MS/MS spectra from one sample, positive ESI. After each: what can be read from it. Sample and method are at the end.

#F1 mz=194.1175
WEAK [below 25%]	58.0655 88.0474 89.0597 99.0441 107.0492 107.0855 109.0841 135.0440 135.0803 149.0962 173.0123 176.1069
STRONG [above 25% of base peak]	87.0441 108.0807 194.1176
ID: The ion is C11H16NO2+. Elutes at 0.4 min.
Fragment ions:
  194.1176 C11H16NO2+ (precursor)
  149.0962 C10H13O+
  135.0440 C8H7O2+
  108.0807 C7H10N+
  107.0855 C8H11+
  87.0441 C4H7O2+
  58.0655 C3H8N+

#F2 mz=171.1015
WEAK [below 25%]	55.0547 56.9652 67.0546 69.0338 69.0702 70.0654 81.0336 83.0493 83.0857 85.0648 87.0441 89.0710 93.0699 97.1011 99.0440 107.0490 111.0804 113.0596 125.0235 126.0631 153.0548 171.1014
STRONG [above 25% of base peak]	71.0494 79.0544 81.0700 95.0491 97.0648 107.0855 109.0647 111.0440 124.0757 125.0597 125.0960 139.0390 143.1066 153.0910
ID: Formula only (level 4): ion C9H15O3+; adduct uncertain. Elutes at 0.5 min.
Fragment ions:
  171.1014 C9H15O3+ (precursor)
  153.0910 C9H13O2+
  143.1066 C8H15O2+
  125.0597 C7H9O2+
  113.0596 C6H9O2+
  111.0804 C7H11O+
  111.0440 C6H7O2+
  109.0647 C7H9O+
  107.0855 C8H11+
  107.0490 C7H7O+
  99.0440 C5H7O2+
  97.1011 C7H13+
  97.0648 C6H9O+
  95.0491 C6H7O+
  93.0699 C7H9+
  87.0441 C4H7O2+
  85.0648 C5H9O+
  83.0857 C6H11+
  83.0493 C5H7O+
  81.0700 C6H9+
  81.0336 C5H5O+
  79.0544 C6H7+
  71.0494 C4H7O+
  69.0702 C5H9+
  69.0338 C4H5O+
  67.0546 C5H7+
  55.0547 C4H7+

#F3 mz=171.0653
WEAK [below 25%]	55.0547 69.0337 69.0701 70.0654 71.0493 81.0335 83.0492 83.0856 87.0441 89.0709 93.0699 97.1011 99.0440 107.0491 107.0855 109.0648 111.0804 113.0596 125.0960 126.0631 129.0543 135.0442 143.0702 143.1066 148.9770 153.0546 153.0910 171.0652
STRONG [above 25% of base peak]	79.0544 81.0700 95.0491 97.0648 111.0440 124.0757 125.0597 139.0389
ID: The ion is C8H11O4+. Elutes at 0.5 min.
Fragment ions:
  171.0652 C8H11O4+ (precursor)
  153.0546 C8H9O3+
  143.0702 C7H11O3+
  139.0389 C7H7O3+
  135.0442 C8H7O2+
  129.0543 C6H9O3+
  125.0597 C7H9O2+
  113.0596 C6H9O2+
  111.0440 C6H7O2+
  109.0648 C7H9O+
  107.0491 C7H7O+
  99.0440 C5H7O2+
  97.0648 C6H9O+
  95.0491 C6H7O+
  93.0699 C7H9+
  87.0441 C4H7O2+
  83.0856 C6H11+
  83.0492 C5H7O+
  81.0700 C6H9+
  81.0335 C5H5O+
  79.0544 C6H7+
  71.0493 C4H7O+
  69.0701 C5H9+
  69.0337 C4H5O+
  55.0547 C4H7+

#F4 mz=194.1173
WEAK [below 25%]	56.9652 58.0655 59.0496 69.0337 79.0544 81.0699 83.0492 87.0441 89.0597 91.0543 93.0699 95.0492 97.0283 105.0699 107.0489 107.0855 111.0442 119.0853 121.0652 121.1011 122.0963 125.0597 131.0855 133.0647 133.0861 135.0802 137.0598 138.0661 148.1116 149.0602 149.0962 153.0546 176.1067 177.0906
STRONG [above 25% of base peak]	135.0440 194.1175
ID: Ion C11H16NO2+, likely [M+H]+ of C11H15NO2; structure open. Elutes at 0.6 min.
Fragment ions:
  194.1175 C11H16NO2+ (precursor)
  177.0906 C11H13O2+
  176.1067 C11H14NO+
  149.0962 C10H13O+
  149.0602 C9H9O2+
  148.1116 C10H14N+
  137.0598 C8H9O2+
  135.0440 C8H7O2+
  133.0647 C9H9O+
  131.0855 C10H11+
  125.0597 C7H9O2+
  122.0963 C8H12N+
  121.0652 C8H9O+
  119.0853 C9H11+
  111.0442 C6H7O2+
  107.0855 C8H11+
  107.0489 C7H7O+
  105.0699 C8H9+
  97.0283 C5H5O2+
  95.0492 C6H7O+
  93.0699 C7H9+
  91.0543 C7H7+
  87.0441 C4H7O2+
  83.0492 C5H7O+
  81.0699 C6H9+
  79.0544 C6H7+
  69.0337 C4H5O+
  59.0496 C3H7O+
  58.0655 C3H8N+

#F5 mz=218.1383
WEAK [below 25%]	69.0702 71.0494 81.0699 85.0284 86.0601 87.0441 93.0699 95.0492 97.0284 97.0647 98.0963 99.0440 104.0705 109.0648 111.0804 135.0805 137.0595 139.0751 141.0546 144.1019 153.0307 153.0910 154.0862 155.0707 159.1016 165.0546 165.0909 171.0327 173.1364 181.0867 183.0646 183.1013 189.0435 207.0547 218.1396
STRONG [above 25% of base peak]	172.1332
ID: The ion is C10H20NO4+. Class: Carboxylic acids and derivatives. Elutes at 0.8 min.
Fragment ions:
  218.1396 C10H20NO4+ (precursor)
  183.1013 C10H15O3+
  172.1332 C9H18NO2+
  165.0909 C10H13O2+
  159.1016 C8H15O3+
  155.0707 C8H11O3+
  154.0862 C8H12NO2+
  153.0910 C9H13O2+
  144.1019 C7H14NO2+
  141.0546 C7H9O3+
  139.0751 C8H11O2+
  137.0595 C8H9O2+
  111.0804 C7H11O+
  109.0648 C7H9O+
  104.0705 C4H10NO2+
  99.0440 C5H7O2+
  98.0963 C6H12N+
  97.0647 C6H9O+
  97.0284 C5H5O2+
  95.0492 C6H7O+
  93.0699 C7H9+
  87.0441 C4H7O2+
  86.0601 C4H8NO+
  85.0284 C4H5O2+
  81.0699 C6H9+
  71.0494 C4H7O+
  69.0702 C5H9+

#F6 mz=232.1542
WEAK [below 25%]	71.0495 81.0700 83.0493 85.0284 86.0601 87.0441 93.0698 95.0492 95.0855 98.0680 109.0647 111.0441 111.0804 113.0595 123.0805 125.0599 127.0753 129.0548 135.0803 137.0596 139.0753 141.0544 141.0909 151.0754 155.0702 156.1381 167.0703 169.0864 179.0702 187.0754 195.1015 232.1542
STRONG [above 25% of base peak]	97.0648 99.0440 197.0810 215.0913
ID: Ion C11H22NO4+, likely [M+NH4]+ of C11H18O4; structure open. Elutes at 0.8 min.
Fragment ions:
  232.1542 C11H22NO4+ (precursor)
  169.0864 C9H13O3+
  156.1381 C9H18NO+
  155.0702 C8H11O3+
  151.0754 C9H11O2+
  141.0909 C8H13O2+
  139.0753 C8H11O2+
  137.0596 C8H9O2+
  129.0548 C6H9O3+
  127.0753 C7H11O2+
  125.0599 C7H9O2+
  113.0595 C6H9O2+
  111.0804 C7H11O+
  111.0441 C6H7O2+
  109.0647 C7H9O+
  99.0440 C5H7O2+
  97.0648 C6H9O+
  95.0855 C7H11+
  95.0492 C6H7O+
  93.0698 C7H9+
  87.0441 C4H7O2+
  85.0284 C4H5O2+
  83.0493 C5H7O+
  81.0700 C6H9+
  71.0495 C4H7O+

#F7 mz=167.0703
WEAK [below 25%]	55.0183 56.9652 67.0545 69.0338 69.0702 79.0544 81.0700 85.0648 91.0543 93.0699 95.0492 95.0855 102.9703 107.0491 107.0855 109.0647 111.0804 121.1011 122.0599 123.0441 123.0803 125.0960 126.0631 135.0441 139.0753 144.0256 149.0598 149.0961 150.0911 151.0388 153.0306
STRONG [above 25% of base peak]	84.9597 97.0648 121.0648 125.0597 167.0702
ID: The ion is C9H11O3+. Elutes at 0.8 min.
Fragment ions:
  167.0702 C9H11O3+ (precursor)
  151.0388 C8H7O3+
  149.0598 C9H9O2+
  139.0753 C8H11O2+
  135.0441 C8H7O2+
  125.0597 C7H9O2+
  123.0441 C7H7O2+
  121.0648 C8H9O+
  111.0804 C7H11O+
  109.0647 C7H9O+
  107.0491 C7H7O+
  97.0648 C6H9O+
  95.0855 C7H11+
  95.0492 C6H7O+
  93.0699 C7H9+
  91.0543 C7H7+
  85.0648 C5H9O+
  81.0700 C6H9+
  79.0544 C6H7+
  69.0702 C5H9+
  69.0338 C4H5O+
  67.0545 C5H7+
  55.0183 C3H3O+

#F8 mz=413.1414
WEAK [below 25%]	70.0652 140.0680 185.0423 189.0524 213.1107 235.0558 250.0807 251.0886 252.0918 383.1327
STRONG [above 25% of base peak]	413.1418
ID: Ion C17H26NaO10+, likely [M+Na]+ of C17H26O10; structure open. Elutes at 0.8 min.
Fragment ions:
  413.1418 C17H26NaO10+ (precursor)
  383.1327 C16H24NaO9+
  251.0886 C11H16NaO5+
  250.0807 C11H15NaO5+•
  189.0524 C9H10NaO3+
  185.0423 C6H10NaO5+
Ranked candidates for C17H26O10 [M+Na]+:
  COc1cc(CC(O)CO)cc(OC)c1OC1OC(CO)C(O)C(O)C1O: 48%
  not listed: 52%

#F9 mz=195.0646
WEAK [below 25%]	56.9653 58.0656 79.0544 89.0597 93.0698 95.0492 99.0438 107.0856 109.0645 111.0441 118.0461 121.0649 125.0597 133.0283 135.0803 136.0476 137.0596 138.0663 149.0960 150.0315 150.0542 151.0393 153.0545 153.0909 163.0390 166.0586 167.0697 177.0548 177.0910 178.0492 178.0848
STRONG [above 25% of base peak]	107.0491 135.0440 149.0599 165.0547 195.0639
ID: Ion C10H11O4+, likely [M+H]+ of C10H10O4; structure open. Elutes at 0.8 min.
Fragment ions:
  195.0639 C10H11O4+ (precursor)
  177.0548 C10H9O3+
  167.0697 C9H11O3+
  165.0547 C9H9O3+
  163.0390 C9H7O3+
  153.0545 C8H9O3+
  151.0393 C8H7O3+
  150.0315 C8H6O3+•
  149.0599 C9H9O2+
  137.0596 C8H9O2+
  135.0440 C8H7O2+
  133.0283 C8H5O2+
  125.0597 C7H9O2+
  121.0649 C8H9O+
  111.0441 C6H7O2+
  109.0645 C7H9O+
  107.0856 C8H11+
  107.0491 C7H7O+
  99.0438 C5H7O2+
  95.0492 C6H7O+
  93.0698 C7H9+
  79.0544 C6H7+

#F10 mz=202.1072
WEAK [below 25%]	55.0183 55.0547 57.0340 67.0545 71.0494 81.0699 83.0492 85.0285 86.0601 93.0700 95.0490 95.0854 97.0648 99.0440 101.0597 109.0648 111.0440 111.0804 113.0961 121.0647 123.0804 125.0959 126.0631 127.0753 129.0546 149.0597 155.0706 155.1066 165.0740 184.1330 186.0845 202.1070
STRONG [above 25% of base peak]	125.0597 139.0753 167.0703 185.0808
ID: The ion is C9H16NO4+. Elutes at 0.8 min.
Fragment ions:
  202.1070 C9H16NO4+ (precursor)
  185.0808 C9H13O4+
  167.0703 C9H11O3+
  155.0706 C8H11O3+
  149.0597 C9H9O2+
  139.0753 C8H11O2+
  129.0546 C6H9O3+
  127.0753 C7H11O2+
  125.0597 C7H9O2+
  121.0647 C8H9O+
  113.0961 C7H13O+
  111.0804 C7H11O+
  111.0440 C6H7O2+
  109.0648 C7H9O+
  101.0597 C5H9O2+
  99.0440 C5H7O2+
  97.0648 C6H9O+
  95.0854 C7H11+
  95.0490 C6H7O+
  93.0700 C7H9+
  85.0285 C4H5O2+
  83.0492 C5H7O+
  81.0699 C6H9+
  71.0494 C4H7O+
  67.0545 C5H7+
  57.0340 C3H5O+
  55.0547 C4H7+
  55.0183 C3H3O+

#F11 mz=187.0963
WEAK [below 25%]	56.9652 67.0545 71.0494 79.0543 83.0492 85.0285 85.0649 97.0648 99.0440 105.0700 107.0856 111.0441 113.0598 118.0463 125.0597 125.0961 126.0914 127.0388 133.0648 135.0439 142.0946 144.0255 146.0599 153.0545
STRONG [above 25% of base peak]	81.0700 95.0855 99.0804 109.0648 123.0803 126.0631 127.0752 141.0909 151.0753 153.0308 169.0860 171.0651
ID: Ion C9H15O4+, likely [M+H]+ of C9H14O4; structure open. Elutes at 0.9 min.
Fragment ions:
  171.0651 C8H11O4+
  169.0860 C9H13O3+
  153.0545 C8H9O3+
  151.0753 C9H11O2+
  141.0909 C8H13O2+
  135.0439 C8H7O2+
  133.0648 C9H9O+
  127.0752 C7H11O2+
  127.0388 C6H7O3+
  125.0597 C7H9O2+
  113.0598 C6H9O2+
  111.0441 C6H7O2+
  109.0648 C7H9O+
  107.0856 C8H11+
  105.0700 C8H9+
  99.0804 C6H11O+
  99.0440 C5H7O2+
  97.0648 C6H9O+
  95.0855 C7H11+
  85.0649 C5H9O+
  85.0285 C4H5O2+
  83.0492 C5H7O+
  81.0700 C6H9+
  79.0543 C6H7+
  71.0494 C4H7O+
  67.0545 C5H7+

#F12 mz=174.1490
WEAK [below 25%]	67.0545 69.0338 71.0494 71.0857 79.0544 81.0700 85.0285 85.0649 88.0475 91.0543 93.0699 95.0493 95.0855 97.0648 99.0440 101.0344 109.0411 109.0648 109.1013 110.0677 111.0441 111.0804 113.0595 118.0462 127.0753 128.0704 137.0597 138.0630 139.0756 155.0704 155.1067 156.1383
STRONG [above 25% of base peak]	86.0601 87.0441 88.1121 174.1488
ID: Ion C9H20NO2+, likely [M+H]+ of C9H19NO2; structure open. Elutes at 0.9 min.
Fragment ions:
  174.1488 C9H20NO2+ (precursor)
  156.1383 C9H18NO+
  111.0804 C7H11O+
  97.0648 C6H9O+
  95.0855 C7H11+
  93.0699 C7H9+
  88.1121 C5H14N+
  87.0441 C4H7O2+
  86.0601 C4H8NO+
  85.0649 C5H9O+
  85.0285 C4H5O2+
  81.0700 C6H9+
  71.0857 C5H11+
  71.0494 C4H7O+
  67.0545 C5H7+
Ranked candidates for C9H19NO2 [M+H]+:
  4-(pentylamino)butanoic acid, CCCCCNCCCC(=O)O: 37%
  4-(3-methylbutylamino)butanoic acid, CC(C)CCNCCCC(=O)O: 5%
  4-(2-methylbutylamino)butanoic acid, CCC(C)CNCCCC(=O)O: 4%
  not listed: 54%

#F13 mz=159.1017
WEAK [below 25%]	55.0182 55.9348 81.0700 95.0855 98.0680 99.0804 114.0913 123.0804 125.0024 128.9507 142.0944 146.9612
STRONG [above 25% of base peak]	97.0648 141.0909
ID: Ion C8H15O3+, likely [M+H]+ of C8H14O3; structure open. Elutes at 1.0 min.
Fragment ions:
  141.0909 C8H13O2+
  99.0804 C6H11O+
  97.0648 C6H9O+
  95.0855 C7H11+
  81.0700 C6H9+

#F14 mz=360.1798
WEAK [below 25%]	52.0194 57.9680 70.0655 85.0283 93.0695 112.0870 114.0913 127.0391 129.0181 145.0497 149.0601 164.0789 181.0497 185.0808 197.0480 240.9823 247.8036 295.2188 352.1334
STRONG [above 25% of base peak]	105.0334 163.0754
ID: Ion C20H26NO5+, likely [M+NH4]+ of C20H22O5; structure open. Class: Benzene and substituted derivatives. Elutes at 1.0 min.
Fragment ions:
  185.0808 C9H13O4+
  181.0497 C9H9O4+
  163.0754 C10H11O2+
  149.0601 C9H9O2+
  145.0497 C6H9O4+
  129.0181 C5H5O4+
  127.0391 C6H7O3+
  105.0334 C7H5O+
  85.0283 C4H5O2+
Ranked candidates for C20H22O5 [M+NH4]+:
  Di(propylene glycol) dibenzoate, CC(COCC(C)OC(=O)c1ccccc1)OC(=O)c1ccccc1: 30%
  2-(2-benzoyloxypropoxy)propyl benzoate, CC(COC(=O)c1ccccc1)OCC(C)OC(=O)c1ccccc1: 14%
  3-(3-benzoyloxypropoxy)propyl benzoate, O=C(OCCCOCCCOC(=O)c1ccccc1)c1ccccc1: 8%
  2-(1-benzoyloxypropan-2-yloxy)propyl benzoate, CC(COC(=O)c1ccccc1)OC(C)COC(=O)c1ccccc1: 7%
  not listed: 41%

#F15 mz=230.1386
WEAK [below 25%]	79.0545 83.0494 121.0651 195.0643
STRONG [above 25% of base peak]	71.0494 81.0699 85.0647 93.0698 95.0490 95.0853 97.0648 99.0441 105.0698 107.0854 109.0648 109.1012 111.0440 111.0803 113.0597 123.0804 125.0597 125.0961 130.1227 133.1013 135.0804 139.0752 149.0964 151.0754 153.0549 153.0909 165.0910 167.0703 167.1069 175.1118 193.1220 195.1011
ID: The ion is C11H20NO4+. Elutes at 1.0 min.
Fragment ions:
  195.1011 C11H15O3+
  167.1069 C10H15O2+
  167.0703 C9H11O3+
  165.0910 C10H13O2+
  153.0909 C9H13O2+
  153.0549 C8H9O3+
  151.0754 C9H11O2+
  149.0964 C10H13O+
  139.0752 C8H11O2+
  133.1013 C10H13+
  125.0597 C7H9O2+
  121.0651 C8H9O+
  113.0597 C6H9O2+
  111.0803 C7H11O+
  111.0440 C6H7O2+
  109.1012 C8H13+
  109.0648 C7H9O+
  107.0854 C8H11+
  105.0698 C8H9+
  99.0441 C5H7O2+
  97.0648 C6H9O+
  95.0853 C7H11+
  95.0490 C6H7O+
  93.0698 C7H9+
  85.0647 C5H9O+
  83.0494 C5H7O+
  81.0699 C6H9+
  79.0545 C6H7+
  71.0494 C4H7O+

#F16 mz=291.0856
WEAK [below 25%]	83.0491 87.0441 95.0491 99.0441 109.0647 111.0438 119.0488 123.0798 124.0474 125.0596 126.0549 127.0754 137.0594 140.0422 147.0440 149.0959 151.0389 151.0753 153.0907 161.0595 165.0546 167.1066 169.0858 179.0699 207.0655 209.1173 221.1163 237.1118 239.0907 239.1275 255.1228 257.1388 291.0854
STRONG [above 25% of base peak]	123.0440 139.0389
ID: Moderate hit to epicatechin, Oc1cc(O)c2c(c1)OC(c1ccc(O)c(O)c1)C(O)C2; C15H14O6 as [M+H]+. The formula is firmer than the structure. Could also be 3`,4,4`,5,7-Pentahydroxyflavan (Oc1cc(O)c2c(c1)OC(c1ccc(O)c(O)c1)CC2O). Compound class: Flavonoids. Elutes at 1.1 min.
Fragment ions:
  291.0854 C15H15O6+ (precursor)
  207.0655 C11H11O4+
  179.0699 C10H11O3+
  165.0546 C9H9O3+
  161.0595 C10H9O2+
  151.0389 C8H7O3+
  147.0440 C9H7O2+
  139.0389 C7H7O3+
  123.0440 C7H7O2+
  119.0488 C8H7O+
  95.0491 C6H7O+

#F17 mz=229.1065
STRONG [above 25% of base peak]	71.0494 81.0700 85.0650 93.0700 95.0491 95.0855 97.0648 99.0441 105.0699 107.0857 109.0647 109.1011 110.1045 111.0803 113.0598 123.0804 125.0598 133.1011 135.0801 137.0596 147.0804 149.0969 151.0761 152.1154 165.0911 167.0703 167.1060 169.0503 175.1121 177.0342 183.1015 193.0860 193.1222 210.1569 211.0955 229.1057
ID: Ion C11H17O5+, likely [M+H]+ of C11H16O5; structure open. Elutes at 1.1 min.
Fragment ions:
  229.1057 C11H17O5+ (precursor)
  211.0955 C11H15O4+
  193.0860 C11H13O3+
  183.1015 C10H15O3+
  169.0503 C8H9O4+
  167.1060 C10H15O2+
  167.0703 C9H11O3+
  165.0911 C10H13O2+
  151.0761 C9H11O2+
  149.0969 C10H13O+
  147.0804 C10H11O+
  137.0596 C8H9O2+
  133.1011 C10H13+
  125.0598 C7H9O2+
  113.0598 C6H9O2+
  111.0803 C7H11O+
  109.1011 C8H13+
  109.0647 C7H9O+
  107.0857 C8H11+
  105.0699 C8H9+
  99.0441 C5H7O2+
  97.0648 C6H9O+
  95.0855 C7H11+
  95.0491 C6H7O+
  93.0700 C7H9+
  85.0650 C5H9O+
  81.0700 C6H9+
  71.0494 C4H7O+

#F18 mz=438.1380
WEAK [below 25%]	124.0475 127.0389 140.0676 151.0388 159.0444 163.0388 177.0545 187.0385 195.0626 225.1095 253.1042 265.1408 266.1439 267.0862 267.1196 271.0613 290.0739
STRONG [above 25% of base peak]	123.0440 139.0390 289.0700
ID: Ion C20H24NO10+, likely [M+NH4]+ of C20H20O10; structure open. Elutes at 1.1 min.
Fragment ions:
  289.0700 C15H13O6+
  187.0385 C11H7O3+
  177.0545 C10H9O3+
  163.0388 C9H7O3+
  159.0444 C10H7O2+
  151.0388 C8H7O3+
  139.0390 C7H7O3+
  123.0440 C7H7O2+

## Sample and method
Source: Homo sapiens
Instrument: Q Exactive
This injection: material: oral cavity swab; extract: ethanol-water (9:1); method: C18 reverse phase, positive ESI, Q Exactive; time: day 4
Keywords: SEED, untargeted metabolomics, fecal
Accession: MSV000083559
